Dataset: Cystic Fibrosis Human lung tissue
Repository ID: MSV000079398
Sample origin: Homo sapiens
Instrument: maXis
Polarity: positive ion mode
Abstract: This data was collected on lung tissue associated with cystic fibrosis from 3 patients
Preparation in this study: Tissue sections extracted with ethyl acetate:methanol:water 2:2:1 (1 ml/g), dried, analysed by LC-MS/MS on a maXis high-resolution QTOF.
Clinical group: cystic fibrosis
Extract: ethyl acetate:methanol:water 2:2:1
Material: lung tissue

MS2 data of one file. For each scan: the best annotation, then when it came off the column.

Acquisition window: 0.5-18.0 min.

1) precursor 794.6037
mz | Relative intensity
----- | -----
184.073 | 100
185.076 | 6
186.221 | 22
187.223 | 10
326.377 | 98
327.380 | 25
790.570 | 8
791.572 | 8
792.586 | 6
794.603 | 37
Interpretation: Fragments: 326.377 C22H48N+, 186.221 C12H28N+. C46H85NO7P+; most likely C46H84NO7P as [M+H]+. No structure assigned. Likely class: Glycerophospholipids. (p = 0.94). Retention 9.0 min.

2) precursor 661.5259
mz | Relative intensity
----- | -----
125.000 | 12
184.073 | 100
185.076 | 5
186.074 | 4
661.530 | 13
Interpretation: C36H74N2O6P+; most likely C36H73N2O6P as [M+H]+. No structure assigned. Likely class: Sphingolipids. (p = 0.98). Retention 10.5 min.

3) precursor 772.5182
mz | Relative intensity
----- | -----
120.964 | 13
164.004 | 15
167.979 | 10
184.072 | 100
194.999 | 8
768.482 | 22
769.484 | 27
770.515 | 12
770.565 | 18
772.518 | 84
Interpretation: Composition C43H76NNaO7P+; not identified further. Likely class: Glycerophospholipids. This ion alone may not settle the call. (p = 0.94). Retention 14.1 min.

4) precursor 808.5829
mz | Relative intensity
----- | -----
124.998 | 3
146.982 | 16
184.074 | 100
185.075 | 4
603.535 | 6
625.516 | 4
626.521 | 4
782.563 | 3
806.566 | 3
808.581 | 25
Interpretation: Composition C44H84NNaO8P+; not identified further. Likely class: Glycerophospholipids. This ion alone may not settle the call. (p = 0.95). Retention 12.2 min.

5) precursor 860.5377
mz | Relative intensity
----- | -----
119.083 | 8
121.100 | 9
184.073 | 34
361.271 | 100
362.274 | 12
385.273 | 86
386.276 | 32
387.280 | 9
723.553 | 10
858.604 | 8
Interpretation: Peaks explained: 723.553 C46H75O6+, 361.271 C23H37O3+, 121.100 C9H13+. Composition C48H79NO10P+; not identified further. (p = 0.92). Retention 11.3 min.

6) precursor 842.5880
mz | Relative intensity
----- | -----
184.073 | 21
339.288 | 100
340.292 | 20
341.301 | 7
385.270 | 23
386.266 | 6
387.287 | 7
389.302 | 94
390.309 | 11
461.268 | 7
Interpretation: Main product ions: 389.302 C25H41O3+, 387.287 C25H39O3+, 339.288 C21H39O3+. Composition C46H85NO10P+; not identified further. Likely class: Glycerophospholipids. (p = 0.94). Retention 12.2 min.

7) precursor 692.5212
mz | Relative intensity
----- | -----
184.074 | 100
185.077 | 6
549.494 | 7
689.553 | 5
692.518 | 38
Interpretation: Lipid PC 29:0 (C37H74NO8P, [M+H]+); chains and positions are not fixed. (p = 0.99). Retention 13.4 min.

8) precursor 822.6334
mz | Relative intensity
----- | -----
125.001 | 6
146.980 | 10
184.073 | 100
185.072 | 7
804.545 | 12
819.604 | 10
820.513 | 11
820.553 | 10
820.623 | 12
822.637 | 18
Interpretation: C48H89NO7P+; most likely C48H88NO7P as [M+H]+. No structure assigned. Likely class: Glycerophospholipids. (p = 1.00). Retention 13.9 min.

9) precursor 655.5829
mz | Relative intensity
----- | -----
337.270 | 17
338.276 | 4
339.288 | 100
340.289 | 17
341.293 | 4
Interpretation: Composition C38H80NaO6+; not identified further. (p = 0.91). Retention 10.1 min.

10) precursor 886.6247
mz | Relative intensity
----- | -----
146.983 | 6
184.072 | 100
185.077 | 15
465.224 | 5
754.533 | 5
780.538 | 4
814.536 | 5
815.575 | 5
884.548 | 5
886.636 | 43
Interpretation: Peaks explained: 815.575 C52H80O5P+, 814.536 C47H77NO8P+. C52H89NO8P+; most likely C52H88NO8P as [M+H]+. No structure assigned. Likely class: Glycerophospholipids. (p = 0.98). Retention 16.5 min.

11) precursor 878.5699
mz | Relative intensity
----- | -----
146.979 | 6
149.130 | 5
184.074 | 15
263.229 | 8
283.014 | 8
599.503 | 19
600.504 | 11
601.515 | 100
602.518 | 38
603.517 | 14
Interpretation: C45H85NO13P+; most likely C45H81O13P as [M+NH4]+. No structure assigned. (p = 0.96). Retention 11.7 min.

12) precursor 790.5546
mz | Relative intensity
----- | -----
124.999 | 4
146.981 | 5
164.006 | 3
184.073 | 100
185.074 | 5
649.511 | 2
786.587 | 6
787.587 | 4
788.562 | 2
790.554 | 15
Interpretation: C42H81NO10P+; most likely C42H80NO10P as [M+H]+. No structure assigned. Likely class: Glycerophospholipids. (p = 0.91). Retention 16.8 min.

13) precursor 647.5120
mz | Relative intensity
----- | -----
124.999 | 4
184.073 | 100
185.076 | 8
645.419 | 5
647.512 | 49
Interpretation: C35H72N2O6P+; most likely C35H71N2O6P as [M+H]+. No structure assigned. Likely class: Sphingolipids. (p = 0.99). Retention 10.1 min.

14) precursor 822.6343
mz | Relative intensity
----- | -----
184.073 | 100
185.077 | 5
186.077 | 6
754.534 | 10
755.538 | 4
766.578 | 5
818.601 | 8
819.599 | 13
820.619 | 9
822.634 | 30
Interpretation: [M+H]+ of PC O-40:5, C48H88NO7P (rule-based lipid annotation). Retention 16.2 min.

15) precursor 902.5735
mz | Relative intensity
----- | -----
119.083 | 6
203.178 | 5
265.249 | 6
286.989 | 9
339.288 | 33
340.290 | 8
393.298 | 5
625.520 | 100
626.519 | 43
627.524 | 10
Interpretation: Peaks explained: 393.298 C24H41O4+, 339.288 C21H39O3+, 203.178 C15H23+. Level 3: PI 38:5 | C47H81O13P | [M+NH4]+. Retention 11.6 min.

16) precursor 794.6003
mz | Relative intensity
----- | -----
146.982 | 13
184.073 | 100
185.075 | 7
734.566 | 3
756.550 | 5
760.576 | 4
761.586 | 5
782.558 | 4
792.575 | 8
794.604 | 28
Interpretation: Lipid PC O-38:5 (C46H84NO7P, [M+H]+); chains and positions are not fixed. (p = 0.91). Retention 11.3 min.

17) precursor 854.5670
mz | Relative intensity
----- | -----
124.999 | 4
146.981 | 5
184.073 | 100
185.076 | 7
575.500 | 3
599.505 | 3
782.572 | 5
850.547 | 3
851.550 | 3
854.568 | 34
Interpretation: Composition C48H82NNaO8P+; not identified further. Likely class: Glycerophospholipids. This ion alone may not settle the call. (p = 0.97). Retention 11.9 min.

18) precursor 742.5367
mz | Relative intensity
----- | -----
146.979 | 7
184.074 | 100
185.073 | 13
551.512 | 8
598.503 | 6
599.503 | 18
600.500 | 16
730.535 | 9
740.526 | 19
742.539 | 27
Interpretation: Fragment formulas: 600.500 C38H66NO4+, 599.503 C39H67O4+. Best ion formula, uncertain: C41H77NO8P+. Retention 12.5 min.
